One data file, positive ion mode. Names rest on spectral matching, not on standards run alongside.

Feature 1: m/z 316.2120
Tall (over 33%): 102.0915 [C5H12NO+],316.2122 [C16H30NO5+ (precursor)]
Medium (8 to 33%): 123.1169 [C9H15+]
Short (up to 8%): 62.0605 [C2H8NO+],81.0701 [C6H9+],103.0948,115.0390
Call: Likely formula C16H29NO5 ([M+H]+, ion C16H30NO5+). It comes off at 75 s.
Possible structures for C16H29NO5 [M+H]+ (probability): COC(=O)CCC(=O)OCCN1C(C)(C)CC(O)CC1(C)C (0.11) | CC1(C)CC(OC(=O)CCCC(=O)O)CC(C)(C)N1CCO (in silico) (0.03) | COC(=O)CCC(=O)OC1CC(C)(C)N(CCO)C(C)(C)C1 (in silico) (0.03) | not listed (0.83)

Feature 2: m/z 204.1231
Tall (over 33%): 85.0286 [C4H5O2+],146.0602,188.0708,204.1233 [C9H18NO4+ (precursor)]
Medium (8 to 33%): 60.0813 [C3H10N+],81.0338 [C5H5O+],126.0551 [C6H8NO2+],145.0497 [C6H9O4+],159.0920,187.0869
Call: Ion formula C9H18NO4+; adduct and structure open. It comes off at 57 s.
Possible structures (probability): Acetylcarnitine, CC(=O)OC(CC(=O)O)C[N+](C)(C)C as [M+H]+ (0.11) | 4-acetyloxy-4-oxo-1-(trimethylazaniumyl)butan-2-olate, CC(=O)OC(=O)CC([O-])C[N+](C)(C)C as [M+H]+ (0.03) | not listed (0.86)

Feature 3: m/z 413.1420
Tall (over 33%): 136.0619 [C5H6N5+ protonated adenine],162.0412 [C6H4N5O+],281.0996 [C10H13N6O4+ (*n1cnc2c(NC(=O)NC(C(=O)O)C(C)O)ncnc21)]
Medium (8 to 33%): 120.0657 [C4H10NO3+ (*NC(C(=O)O)C(C)O)]
Short (up to 8%): 137.0652,163.0444,282.1036
Call: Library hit: N6-Threonylcarbamoyladenosine; C15H20N6O8; [M+H]+; CC(O)C(NC(=O)Nc1ncnc2c1ncn2C1OC(CO)C(O)C1O)C(=O)O. It comes off at 78 s.

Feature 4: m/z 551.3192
Tall (over 33%): 70.0655 [C4H8N+],183.1494 [C10H19N2O+],226.1189 [C10H16N3O3+]
Medium (8 to 33%): 86.0966 [C5H12N+],98.0601 [C5H8NO+],115.0867 [C5H11N2O+],211.1443 [C11H19N2O2+],341.1823 [C15H25N4O5+],438.2350 [C20H32N5O6+]
Short (up to 8%): 126.0550 [C6H8NO2+]
Call: Likely formula C26H42N6O7 ([M+H]+, ion C26H43N6O7+). Class: Polypeptides. It comes off at 76 s.

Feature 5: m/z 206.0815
Tall (over 33%): 69.0340 [C4H5O+],81.0338 [C5H5O+],206.0811 [C11H12NO3+ (precursor)]
Medium (8 to 33%): 80.0498 [C5H6N+],86.0602 [C4H8NO+],110.0601 [C6H8NO+],120.0478,187.0865,188.0711 [C11H10NO2+],190.0865
Call: Ion formula C11H12NO3+; adduct and structure open. It comes off at 75 s.

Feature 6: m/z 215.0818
Tall (over 33%): 80.0497 [C5H6N+],81.0337 [C5H5O+],215.0817 [C12H11N2O2+ (precursor)]
Medium (8 to 33%): 95.0857,155.0704,160.0759 [C10H10NO+],173.0809,187.0867 [C11H11N2O+],188.0704 [C11H10NO2+]
Short (up to 8%): 83.0493 [C5H7O+]
Call: Ion formula C12H11N2O2+; adduct and structure open. It comes off at 53 s.

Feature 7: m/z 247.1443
Tall (over 33%): 60.0813 [C3H10N+ protonated trimethylamine],146.0602 [C9H8NO+],188.0707 [C11H10NO2+]
Medium (8 to 33%): 189.0741
Short (up to 8%): 144.0810 [C10H10N+],147.0635,247.1443 [C14H19N2O2+ (precursor)]
Call: Neutral formula C14H18N2O2 ([M+H]+); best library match Hypaphorine, SMILES C[N+](C)(C)C(Cc1c[nH]c2ccccc12)C(=O)[O-]. It comes off at 70 s.

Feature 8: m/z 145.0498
Tall (over 33%): 99.0442 [C5H7O2+],100.1122
Medium (8 to 33%): 71.0495 [C4H7O+],81.0338 [C5H5O+],84.0446,84.9599,85.0286 [C4H5O2+],98.0602,127.0391 [C6H7O3+],145.0498 [C6H9O4+ (precursor)]
Call: Ion formula C6H9O4+; adduct and structure open. It comes off at 73 s.

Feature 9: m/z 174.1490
Tall (over 33%): 72.0812 [C4H10N+],80.0497 [C5H6N+],129.0911 [C7H13O2+]
Medium (8 to 33%): 57.0704 [C4H9+],81.0337 [C5H5O+],97.0649 [C6H9O+],100.1122 [C6H14N+],126.0550,139.0754,174.1491 [C9H20NO2+ (precursor)]
Call: Likely formula C9H19NO2 ([M+H]+, ion C9H20NO2+). It comes off at 58 s.

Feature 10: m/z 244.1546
Tall (over 33%): 85.0286 [C4H5O2+]
Medium (8 to 33%): 83.0494 [C5H7O+],185.0810 [C9H13O4+],244.1546 [C12H22NO4+ (precursor)]
Short (up to 8%): 60.0813 [C3H10N+],101.0600 [C5H9O2+],102.0916,123.1170
Call: CAR 5:1, C12H22NO4, [M]+ (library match). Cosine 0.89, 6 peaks. It comes off at 61 s.

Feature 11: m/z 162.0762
Tall (over 33%): 61.0289 [C2H5O2+],69.0339 [C4H5O+],74.0604 [C3H8NO+],85.0286 [C4H5O2+],99.0442 [C5H7O2+],116.0707 [C5H10NO2+],117.0547 [C5H9O3+],134.0813 [C5H12NO3+],144.0658 [C6H10NO3+],162.0762 [C6H12NO4+ (precursor)]
Call: Ion formula C6H12NO4+; adduct and structure open. It comes off at 68 s.

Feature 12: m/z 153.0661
Tall (over 33%): 108.0445 [C6H6NO+],125.0711 [C6H9N2O+],126.0551 [C6H8NO2+]
Medium (8 to 33%): 59.0735,80.0497 [C5H6N+],81.0338 [C5H5O+],107.0605 [C6H7N2+],108.0808,136.0759,153.0661 [C7H9N2O2+ (precursor)]
Call: Likely formula C7H8N2O2 ([M+H]+, ion C7H9N2O2+). It comes off at 62 s.

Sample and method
Species: Homo sapiens
Instrument: Q Exactive
Study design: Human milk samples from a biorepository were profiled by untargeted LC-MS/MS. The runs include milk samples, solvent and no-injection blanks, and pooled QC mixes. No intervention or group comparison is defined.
Sample metadata: material: human milk
MassIVE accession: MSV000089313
